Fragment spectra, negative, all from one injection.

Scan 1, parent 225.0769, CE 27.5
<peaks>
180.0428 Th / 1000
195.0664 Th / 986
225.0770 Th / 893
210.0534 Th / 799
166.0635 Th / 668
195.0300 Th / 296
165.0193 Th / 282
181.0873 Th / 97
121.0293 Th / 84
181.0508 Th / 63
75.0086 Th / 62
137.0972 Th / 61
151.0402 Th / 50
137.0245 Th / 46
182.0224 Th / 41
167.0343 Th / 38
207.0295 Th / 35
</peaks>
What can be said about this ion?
Ion formula C11H13O5-; adduct and structure open.
Peak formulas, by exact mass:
  75.0086 C2H3O3-
  121.0293 C7H5O2-
  137.0245 C7H5O3- (C4H8O2 lost)
  137.0972 C9H13O- (C2O4 lost)
  151.0402 C8H7O3- (C3H6O2 lost)
  165.0193 C8H5O4- (C3H8O lost)
  166.0635 C9H10O3-•
  180.0428 C9H8O4-•
  181.0508 C9H9O4- (C2H4O lost)
  181.0873 C10H13O3- (CO2 lost)
  195.0300 C9H7O5- (C2H6 lost)
  195.0664 C10H11O4- (CH2O lost)
  210.0534 C10H10O5-•
  225.0770 precursor

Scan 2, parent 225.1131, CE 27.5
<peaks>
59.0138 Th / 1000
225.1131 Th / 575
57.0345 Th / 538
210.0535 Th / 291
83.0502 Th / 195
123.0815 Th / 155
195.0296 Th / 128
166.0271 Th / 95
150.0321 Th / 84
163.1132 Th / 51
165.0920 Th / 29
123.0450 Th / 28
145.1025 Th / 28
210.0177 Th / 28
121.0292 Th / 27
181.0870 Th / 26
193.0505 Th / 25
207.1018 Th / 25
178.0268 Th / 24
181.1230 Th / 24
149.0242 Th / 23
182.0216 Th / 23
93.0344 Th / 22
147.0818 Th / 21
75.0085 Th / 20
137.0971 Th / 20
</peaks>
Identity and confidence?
C12H17O4-; most likely C12H18O4 as [M-H]-. No structure assigned.
Peak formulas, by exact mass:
  57.0345 C3H5O-
  59.0138 C2H3O2-
  83.0502 C5H7O-
  123.0815 C8H11O-
  163.1132 C11H15O- (CH2O3 lost)
  225.1131 precursor

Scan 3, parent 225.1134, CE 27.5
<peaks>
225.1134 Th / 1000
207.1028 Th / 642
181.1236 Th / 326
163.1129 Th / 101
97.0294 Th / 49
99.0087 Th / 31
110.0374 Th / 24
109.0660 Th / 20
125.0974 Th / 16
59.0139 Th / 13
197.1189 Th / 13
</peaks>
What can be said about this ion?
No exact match. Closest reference: 5-(4-methyl-5-oxo-2H-furan-3-yl)pentanoic acid, CC1=C(CCCCC(=O)O)COC1=O ([M-H]- 197.0819), shifted by +28.0313 (+C2H4). 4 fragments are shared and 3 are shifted. That gives C12H18O4 ([M-H]-). The scaffold is a hypothesis. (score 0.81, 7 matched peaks).
Peak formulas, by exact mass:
  59.0139 C2H3O2-
  97.0294 C5H5O2-
  109.0660 C7H9O-
  125.0974 C8H13O-
  163.1129 C11H15O- (CH2O3 lost)
  181.1236 C11H17O2- (CO2 lost)
  207.1028 C12H15O3- (H2O lost)
  225.1134 precursor

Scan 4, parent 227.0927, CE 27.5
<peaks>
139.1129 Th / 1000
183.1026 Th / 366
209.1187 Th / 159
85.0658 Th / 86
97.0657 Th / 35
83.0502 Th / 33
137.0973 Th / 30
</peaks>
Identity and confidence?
Ion formula C11H15O5-; adduct and structure open.
Peak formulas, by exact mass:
  85.0658 C5H9O-
  139.1129 C9H15O- (C2O4 lost)
  183.1026 C10H15O3- (CO2 lost)

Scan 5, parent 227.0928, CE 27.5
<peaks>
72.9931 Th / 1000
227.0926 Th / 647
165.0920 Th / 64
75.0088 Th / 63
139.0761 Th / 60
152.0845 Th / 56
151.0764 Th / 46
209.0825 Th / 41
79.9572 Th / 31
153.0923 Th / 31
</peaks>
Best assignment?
Ion formula C11H15O5-; adduct and structure open.
Peak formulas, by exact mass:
  72.9931 C2HO3-
  75.0088 C2H3O3-
  139.0761 C8H11O2- (C3H4O3 lost)
  151.0764 C9H11O2- (C2H4O3 lost)
  165.0920 C10H13O2- (CH2O3 lost)
  209.0825 C11H13O4- (H2O lost)
  227.0926 precursor

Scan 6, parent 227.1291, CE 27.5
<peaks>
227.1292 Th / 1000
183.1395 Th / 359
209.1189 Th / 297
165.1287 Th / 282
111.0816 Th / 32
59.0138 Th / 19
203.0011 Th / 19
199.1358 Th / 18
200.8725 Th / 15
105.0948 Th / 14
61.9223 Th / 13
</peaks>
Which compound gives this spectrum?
Ion formula C12H19O4-; adduct and structure open.
Peak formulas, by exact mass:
  59.0138 C2H3O2-
  111.0816 C7H11O-
  165.1287 C11H17O- (CH2O3 lost)
  183.1395 C11H19O2- (CO2 lost)
  209.1189 C12H17O3- (H2O lost)
  227.1292 precursor

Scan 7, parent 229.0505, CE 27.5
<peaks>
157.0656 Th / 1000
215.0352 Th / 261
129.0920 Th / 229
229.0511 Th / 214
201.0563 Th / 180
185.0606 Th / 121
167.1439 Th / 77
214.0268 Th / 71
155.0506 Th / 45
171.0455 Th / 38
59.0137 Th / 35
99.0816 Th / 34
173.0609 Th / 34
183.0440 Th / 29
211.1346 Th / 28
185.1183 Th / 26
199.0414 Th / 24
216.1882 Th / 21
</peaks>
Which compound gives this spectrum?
C13H9O4-; most likely C13H10O4 as [M-H]-. No structure assigned.
Peak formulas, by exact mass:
  155.0506 C11H7O- (C2H2O3 lost)
  157.0656 C11H9O- (C2O3 lost)
  185.0606 C12H9O2- (CO2 lost)
  201.0563 C12H9O3- (CO lost)
  215.0352 C12H7O4- (CH2 lost)
  229.0511 precursor

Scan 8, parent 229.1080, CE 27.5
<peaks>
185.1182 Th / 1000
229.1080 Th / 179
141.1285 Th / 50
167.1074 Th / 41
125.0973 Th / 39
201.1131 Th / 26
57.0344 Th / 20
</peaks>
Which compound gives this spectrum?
C11H17O5-; most likely C11H18O5 as [M-H]-. No structure assigned.
Peak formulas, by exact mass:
  141.1285 C9H17O- (C2O4 lost)
  167.1074 C10H15O2- (CH2O3 lost)
  185.1182 C10H17O3- (CO2 lost)
  229.1080 precursor

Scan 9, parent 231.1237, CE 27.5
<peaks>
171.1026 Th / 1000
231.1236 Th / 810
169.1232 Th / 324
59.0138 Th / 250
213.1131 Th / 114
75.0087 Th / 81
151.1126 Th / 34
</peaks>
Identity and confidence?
Ion formula C11H19O5-; adduct and structure open.
Peak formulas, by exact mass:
  59.0138 C2H3O2-
  75.0087 C2H3O3-
  169.1232 C10H17O2- (CH2O3 lost)
  171.1026 C9H15O3- (C2H4O2 lost)
  213.1131 C11H17O4- (H2O lost)
  231.1236 precursor

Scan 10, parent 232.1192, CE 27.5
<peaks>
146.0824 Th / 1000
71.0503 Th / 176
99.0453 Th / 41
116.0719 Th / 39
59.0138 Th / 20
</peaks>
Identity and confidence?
C10H18NO5-; most likely C10H19NO5 as [M-H]-. No structure assigned. Class: Carboxylic acids and derivatives.
Peak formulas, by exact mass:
  71.0503 C4H7O-
  99.0453 C5H7O2-
  146.0824 C6H12NO3- (C4H6O2 lost)
Possible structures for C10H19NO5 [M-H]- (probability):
  0.45 Methyl pantothenate, COC(=O)CCNC(=O)C(O)C(C)(C)CO
  0.05 CC(CNC(=O)C(O)C(C)(C)CO)C(=O)O
  0.04 Hopantenic acid, CC(C)(CO)C(O)C(=O)NCCCC(=O)O
  0.46 other

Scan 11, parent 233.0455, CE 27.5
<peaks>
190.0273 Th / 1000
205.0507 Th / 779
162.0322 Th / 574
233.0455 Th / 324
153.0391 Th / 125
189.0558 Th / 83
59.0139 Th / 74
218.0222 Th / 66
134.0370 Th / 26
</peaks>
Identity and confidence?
C12H9O5-; most likely C12H10O5 as [M-H]-. No structure assigned.
Peak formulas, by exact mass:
  59.0139 C2H3O2-
  162.0322 C9H6O3-•
  189.0558 C11H9O3- (CO2 lost)
  190.0273 C10H6O4-•
  205.0507 C11H9O4- (CO lost)
  233.0455 precursor
Possible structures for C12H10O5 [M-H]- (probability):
  0.15 Cc1oc(=O)c2c(O)cc(O)c(C=O)c2c1C
  0.05 2,3-dihydroxy-5-methoxy-7-methylnaphthalene-1,4-dione, COc1cc(C)cc2c1C(=O)C(O)=C(O)C2=O
  0.05 COc1cc2cc(C)oc(=O)c2c(O)c1C=O
  0.04 7-hydroxy-5-methoxy-4-methyl-2-oxochromene-8-carbaldehyde, COc1cc(O)c(C=O)c2oc(=O)cc(C)c12
  0.04 7-hydroxy-6-methoxy-4-methyl-2-oxochromene-8-carbaldehyde, COc1cc2c(C)cc(=O)oc2c(C=O)c1O
  0.67 other

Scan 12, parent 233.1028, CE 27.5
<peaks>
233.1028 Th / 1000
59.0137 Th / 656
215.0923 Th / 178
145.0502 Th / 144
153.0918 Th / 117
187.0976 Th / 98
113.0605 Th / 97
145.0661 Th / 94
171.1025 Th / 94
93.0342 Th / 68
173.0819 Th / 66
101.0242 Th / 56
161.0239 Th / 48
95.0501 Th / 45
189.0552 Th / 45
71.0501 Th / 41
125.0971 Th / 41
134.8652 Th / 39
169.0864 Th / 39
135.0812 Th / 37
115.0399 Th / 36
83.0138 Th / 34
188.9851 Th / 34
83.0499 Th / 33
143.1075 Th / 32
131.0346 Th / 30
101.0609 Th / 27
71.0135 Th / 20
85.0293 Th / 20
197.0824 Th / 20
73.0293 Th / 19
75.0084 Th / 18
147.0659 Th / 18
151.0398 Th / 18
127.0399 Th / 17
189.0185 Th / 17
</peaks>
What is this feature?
Ion formula C10H17O6-; adduct and structure open.
Peak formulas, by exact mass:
  59.0137 C2H3O2-
  71.0501 C4H7O-
  83.0138 C4H3O2-
  83.0499 C5H7O-
  93.0342 C6H5O-
  95.0501 C6H7O-
  101.0242 C4H5O3-
  101.0609 C5H9O2-
  113.0605 C6H9O2-
  115.0399 C5H7O3-
  125.0971 C8H13O-
  131.0346 C5H7O4-
  135.0812 C9H11O- (CH6O5 lost)
  143.1075 C8H15O2- (C2H2O4 lost)
  145.0502 C6H9O4- (C4H8O2 lost)
  153.0918 C9H13O2- (CH4O4 lost)
  169.0864 C9H13O3- (CH2O2 + H2O lost)
  171.1025 C9H15O3- (CH2O3 lost)
  173.0819 C8H13O4- (C2H4O2 lost)
  187.0976 C9H15O4- (CH2O2 lost)
  215.0923 C10H15O5- (H2O lost)
  233.1028 precursor

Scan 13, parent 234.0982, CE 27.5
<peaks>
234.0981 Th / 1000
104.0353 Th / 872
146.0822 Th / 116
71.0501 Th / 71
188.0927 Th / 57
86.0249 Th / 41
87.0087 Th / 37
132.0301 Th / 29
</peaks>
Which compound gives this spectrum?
Ion formula C9H16NO6-; adduct and structure open.
Peak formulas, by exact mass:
  71.0501 C4H7O-
  86.0249 C3H4NO2-
  87.0087 C3H3O3-
  104.0353 C3H6NO3-
  146.0822 C6H12NO3- (C3H4O3 lost)
  188.0927 C8H14NO4- (CH2O2 lost)
  234.0981 precursor

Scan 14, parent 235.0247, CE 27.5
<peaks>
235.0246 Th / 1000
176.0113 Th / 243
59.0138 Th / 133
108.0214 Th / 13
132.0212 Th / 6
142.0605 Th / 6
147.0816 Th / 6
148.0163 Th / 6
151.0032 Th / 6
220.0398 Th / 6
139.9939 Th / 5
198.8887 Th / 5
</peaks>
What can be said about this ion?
C11H7O6-; most likely C11H8O6 as [M-H]-. No structure assigned.
Possible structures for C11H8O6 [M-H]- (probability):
  0.08 methyl 7,8-dihydroxy-1-oxoisochromene-3-carboxylate, COC(=O)c1cc2ccc(O)c(O)c2c(=O)o1
  0.04 COC(=O)c1cc(=O)c2cc(O)c(O)cc2o1 (in silico)
  0.88 other

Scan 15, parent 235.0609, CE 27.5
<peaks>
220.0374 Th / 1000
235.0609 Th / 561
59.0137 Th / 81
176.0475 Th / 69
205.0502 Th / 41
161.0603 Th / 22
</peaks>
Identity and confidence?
C12H11O5-; most likely C12H12O5 as [M-H]-. No structure assigned.
Peak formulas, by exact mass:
  59.0137 C2H3O2-
  205.0502 C11H9O4- (CH2O lost)
  220.0374 C11H8O5-•
  235.0609 precursor

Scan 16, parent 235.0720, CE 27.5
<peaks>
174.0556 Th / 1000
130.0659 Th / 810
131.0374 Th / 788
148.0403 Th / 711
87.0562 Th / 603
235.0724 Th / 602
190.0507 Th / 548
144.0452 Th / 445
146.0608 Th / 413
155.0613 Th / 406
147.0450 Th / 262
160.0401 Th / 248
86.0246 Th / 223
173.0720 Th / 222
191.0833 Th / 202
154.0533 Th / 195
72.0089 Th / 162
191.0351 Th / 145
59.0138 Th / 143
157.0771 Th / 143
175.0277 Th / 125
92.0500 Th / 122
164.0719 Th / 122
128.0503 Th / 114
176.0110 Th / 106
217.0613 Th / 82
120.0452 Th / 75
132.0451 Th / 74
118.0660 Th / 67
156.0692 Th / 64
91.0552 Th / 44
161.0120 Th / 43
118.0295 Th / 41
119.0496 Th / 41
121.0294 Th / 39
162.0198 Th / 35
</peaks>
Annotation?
C11H11N2O4-; most likely C11H12N2O4 as [M-H]-. No structure assigned.
Peak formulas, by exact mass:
  59.0138 C2H3O2-
  72.0089 C2H2NO2-
  86.0246 C3H4NO2-
  87.0562 C3H7N2O-
  91.0552 C7H7-
  92.0500 C6H6N-
  118.0295 C7H4NO-
  118.0660 C8H8N-
  119.0496 C8H7O-
  120.0452 C7H6NO-
  128.0503 C9H6N-
  130.0659 C9H8N-
  131.0374 C8H5NO-•
  132.0451 C8H6NO-
  144.0452 C9H6NO- (C2H5NO3 lost)
  146.0608 C9H8NO- (C2H3NO3 lost)
  147.0450 C9H7O2- (C2H4N2O2 lost)
  148.0403 C8H6NO2- (C3H5NO2 lost)
  154.0533 C10H6N2-•
  155.0613 C10H7N2- (CH4O4 lost)
  157.0771 C10H9N2- (CH2O4 lost)
  160.0401 C9H6NO2- (C2H5NO2 lost)
  164.0719 C9H10NO2- (C2HNO2 lost)
  173.0720 C10H9N2O- (CH2O3 lost)
  174.0556 C10H8NO2- (CH3NO2 lost)
  175.0277 C9H5NO3-•
  190.0507 C10H8NO3- (CH3NO lost)
  191.0351 C10H7O4- (CH4N2 lost)
  191.0833 C10H11N2O2- (CO2 lost)
  217.0613 C11H9N2O3- (H2O lost)
  235.0724 precursor
Possible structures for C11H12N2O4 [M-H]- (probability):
  0.04 Formylkynurenine, NC(CC(=O)c1ccccc1NC=O)C(=O)O
  0.04 NC(CC12OOC1Nc1ccccc12)C(=O)O
  0.03 3-(3-hydroxy-2-oxo-2,3-dihydro-1H-indol-3-yl)-alanine, NC(CC1(O)C(=O)Nc2ccccc21)C(=O)O
  0.89 other

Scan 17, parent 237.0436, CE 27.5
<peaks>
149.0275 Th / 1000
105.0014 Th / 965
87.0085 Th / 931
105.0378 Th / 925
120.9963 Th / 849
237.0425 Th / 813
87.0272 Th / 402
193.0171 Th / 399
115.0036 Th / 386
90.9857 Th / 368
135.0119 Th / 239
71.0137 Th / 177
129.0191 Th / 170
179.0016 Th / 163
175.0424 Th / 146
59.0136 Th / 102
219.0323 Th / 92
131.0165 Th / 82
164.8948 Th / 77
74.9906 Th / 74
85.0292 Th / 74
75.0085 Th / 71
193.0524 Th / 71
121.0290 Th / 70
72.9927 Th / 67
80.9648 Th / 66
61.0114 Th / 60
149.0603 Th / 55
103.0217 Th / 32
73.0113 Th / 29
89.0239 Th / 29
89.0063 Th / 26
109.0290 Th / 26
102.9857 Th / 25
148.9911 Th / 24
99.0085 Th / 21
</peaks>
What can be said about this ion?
No annotation.

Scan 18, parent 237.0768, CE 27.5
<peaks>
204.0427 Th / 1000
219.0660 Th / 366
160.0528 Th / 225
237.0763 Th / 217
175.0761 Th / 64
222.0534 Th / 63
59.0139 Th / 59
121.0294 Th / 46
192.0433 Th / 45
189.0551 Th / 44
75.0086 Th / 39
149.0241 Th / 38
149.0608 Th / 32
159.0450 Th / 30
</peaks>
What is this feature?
C12H13O5-; most likely C12H14O5 as [M-H]-. No structure assigned.
Peak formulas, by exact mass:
  59.0139 C2H3O2-
  121.0294 C7H5O2-
  160.0528 C10H8O2-•
  175.0761 C11H11O2- (CH2O3 lost)
  189.0551 C11H9O3- (CH4O2 lost)
  204.0427 C11H8O4-•
  219.0660 C12H11O4- (H2O lost)
  237.0763 precursor

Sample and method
Study organism: Oryza sativa
MS platform: Q Exactive
Study: Reference metabolome of Oryza sativa, several tissues, redundant spectra removed
